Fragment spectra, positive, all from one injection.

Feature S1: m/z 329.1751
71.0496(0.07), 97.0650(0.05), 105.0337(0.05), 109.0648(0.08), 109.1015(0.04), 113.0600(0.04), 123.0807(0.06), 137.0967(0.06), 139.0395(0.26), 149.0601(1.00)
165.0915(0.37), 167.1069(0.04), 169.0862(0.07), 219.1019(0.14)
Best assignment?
Ion formula C20H25O4+; adduct and structure open. Retention 5.0 min.
Annotated peaks: 71.0496: C4H7O+ | 97.0650: C6H9O+ | 105.0337: C7H5O+ | 109.0648: C7H9O+ | 109.1015: C8H13+ | 113.0600: C6H9O2+ | 137.0967: C9H13O+ | 139.0395: C7H7O3+ | 149.0601: C9H9O2+ | 165.0915: C10H13O2+ | 167.1069: C10H15O2+ | 169.0862: C9H13O3+ | 219.1019: C13H15O3+

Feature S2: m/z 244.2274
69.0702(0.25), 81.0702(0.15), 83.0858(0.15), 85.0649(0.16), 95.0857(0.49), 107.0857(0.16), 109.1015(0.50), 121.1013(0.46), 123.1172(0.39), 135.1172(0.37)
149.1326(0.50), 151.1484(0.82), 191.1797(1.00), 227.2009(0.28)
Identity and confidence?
Ion formula C14H30NO2+; adduct and structure open. Retention 5.1 min.
Annotated peaks: 69.0702: C5H9+ | 81.0702: C6H9+ | 83.0858: C6H11+ | 85.0649: C5H9O+ | 95.0857: C7H11+ | 107.0857: C8H11+ | 109.1015: C8H13+ | 121.1013: C9H13+ | 123.1172: C9H15+ | 149.1326: C11H17+ loss of C3H13NO2 | 151.1484: C11H19+ loss of C3H11NO2 | 191.1797: C14H23+ loss of 2 H2O + NH3 | 227.2009: C14H27O2+ loss of NH3

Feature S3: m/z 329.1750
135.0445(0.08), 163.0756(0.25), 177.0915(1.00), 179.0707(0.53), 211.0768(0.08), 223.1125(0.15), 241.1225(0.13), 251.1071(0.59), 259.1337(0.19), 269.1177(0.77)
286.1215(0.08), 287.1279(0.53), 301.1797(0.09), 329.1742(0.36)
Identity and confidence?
Ion formula C20H25O4+; adduct and structure open. Retention 4.9 min.
Annotated peaks: 135.0445: C8H7O2+ | 163.0756: C10H11O2+ | 177.0915: C11H13O2+ | 179.0707: C10H11O3+ | 211.0768: C14H11O2+ | 223.1125: C16H15O+ | 241.1225: C16H17O2+ loss of C4H8O2 | 251.1071: C17H15O2+ loss of C3H10O2 | 259.1337: C16H19O3+ loss of C4H6O | 269.1177: C17H17O3+ loss of C3H8O | 287.1279: C17H19O4+ loss of C3H6 | 301.1797: C19H25O3+ loss of CO | 329.1742: precursor

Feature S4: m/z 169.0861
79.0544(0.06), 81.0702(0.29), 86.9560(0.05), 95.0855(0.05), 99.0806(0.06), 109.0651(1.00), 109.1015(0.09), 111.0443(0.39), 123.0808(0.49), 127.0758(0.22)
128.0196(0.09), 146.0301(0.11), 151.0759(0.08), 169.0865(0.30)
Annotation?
Ion formula C9H13O3+; adduct and structure open. Retention 5.0 min.
Annotated peaks: 79.0544: C6H7+ loss of C3H6O3 | 81.0702: C6H9+ loss of C3H4O3 | 95.0855: C7H11+ loss of C2H2O3 | 99.0806: C6H11O+ loss of C3H2O2 | 109.0651: C7H9O+ loss of C2H4O2 | 111.0443: C6H7O2+ loss of C3H6O | 127.0758: C7H11O2+ loss of C2H2O | 151.0759: C9H11O2+ loss of H2O | 169.0865: precursor

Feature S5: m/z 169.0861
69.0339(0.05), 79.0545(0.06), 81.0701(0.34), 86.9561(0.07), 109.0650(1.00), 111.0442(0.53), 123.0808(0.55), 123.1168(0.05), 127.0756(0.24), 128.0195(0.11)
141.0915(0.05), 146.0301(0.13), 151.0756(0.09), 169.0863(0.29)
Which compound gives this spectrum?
Ion formula C9H13O3+; adduct and structure open. Retention 5.1 min.
Annotated peaks: 69.0339: C4H5O+ | 79.0545: C6H7+ loss of C3H6O3 | 81.0701: C6H9+ loss of C3H4O3 | 109.0650: C7H9O+ loss of C2H4O2 | 111.0442: C6H7O2+ loss of C3H6O | 127.0756: C7H11O2+ loss of C2H2O | 141.0915: C8H13O2+ loss of CO | 151.0756: C9H11O2+ loss of H2O | 169.0863: precursor

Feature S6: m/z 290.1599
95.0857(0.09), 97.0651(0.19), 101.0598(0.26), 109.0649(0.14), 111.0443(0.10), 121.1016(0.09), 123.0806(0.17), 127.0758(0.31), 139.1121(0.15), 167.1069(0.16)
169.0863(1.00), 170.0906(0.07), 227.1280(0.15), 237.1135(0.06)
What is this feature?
Likely formula C13H20O6 ([M+NH4]+, ion C13H24NO6+). Retention 5.0 min.
Candidates for C13H20O6 [M+NH4]+, with the chance of each: 6,8-dioxotridecanedioic acid, O=C(O)CCCCC(=O)CC(=O)CCCCC(=O)O (5%) | CCC1CC(=O)OC(C)CC(=O)OC(C)CC(=O)O1 (3%) | CC(C)(CC(=O)CC(=O)CC(C)(C)C(=O)O)C(=O)O (in silico) (3%) | not listed (89%)
Annotated peaks: 95.0857: C7H11+ | 97.0651: C6H9O+ | 101.0598: C5H9O2+ | 109.0649: C7H9O+ | 111.0443: C6H7O2+ | 121.1016: C9H13+ | 127.0758: C7H11O2+ | 139.1121: C9H15O+ | 167.1069: C10H15O2+ | 169.0863: C9H13O3+ | 227.1280: C12H19O4+ loss of CH5NO2 | 237.1135: C13H17O4+ loss of 2 H2O + NH3

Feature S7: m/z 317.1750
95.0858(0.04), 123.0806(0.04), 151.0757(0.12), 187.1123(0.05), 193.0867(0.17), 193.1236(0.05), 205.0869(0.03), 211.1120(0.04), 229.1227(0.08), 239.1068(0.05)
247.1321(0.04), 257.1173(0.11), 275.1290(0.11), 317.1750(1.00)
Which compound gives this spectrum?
Likely formula C19H24O4 ([M+H]+, ion C19H25O4+). Retention 5.1 min.
Annotated peaks: 95.0858: C7H11+ | 151.0757: C9H11O2+ | 187.1123: C13H15O+ | 193.0867: C11H13O3+ | 193.1236: C12H17O2+ | 205.0869: C12H13O3+ | 211.1120: C15H15O+ | 229.1227: C15H17O2+ loss of C4H8O2 | 239.1068: C16H15O2+ loss of C3H10O2 | 257.1173: C16H17O3+ loss of C3H8O | 275.1290: C16H19O4+ loss of C3H6 | 317.1750: precursor

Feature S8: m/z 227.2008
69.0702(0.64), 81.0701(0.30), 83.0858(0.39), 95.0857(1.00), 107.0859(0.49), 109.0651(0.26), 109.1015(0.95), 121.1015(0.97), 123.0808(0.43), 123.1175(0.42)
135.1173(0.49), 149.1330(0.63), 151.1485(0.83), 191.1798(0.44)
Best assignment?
Ion formula C14H27O2+; adduct and structure open. Retention 5.1 min.
Annotated peaks: 69.0702: C5H9+ | 81.0701: C6H9+ | 83.0858: C6H11+ | 95.0857: C7H11+ | 107.0859: C8H11+ | 109.0651: C7H9O+ | 109.1015: C8H13+ | 121.1015: C9H13+ | 123.1175: C9H15+ | 149.1330: C11H17+ loss of C3H10O2 | 151.1485: C11H19+ loss of C3H8O2 | 191.1798: C14H23+ loss of 2 H2O

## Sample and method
Organism: Homo sapiens
Acquired on: Q Exactive
Run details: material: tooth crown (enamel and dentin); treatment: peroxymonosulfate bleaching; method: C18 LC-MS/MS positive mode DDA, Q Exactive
Project: phase 3 300 human teeth samples
Repository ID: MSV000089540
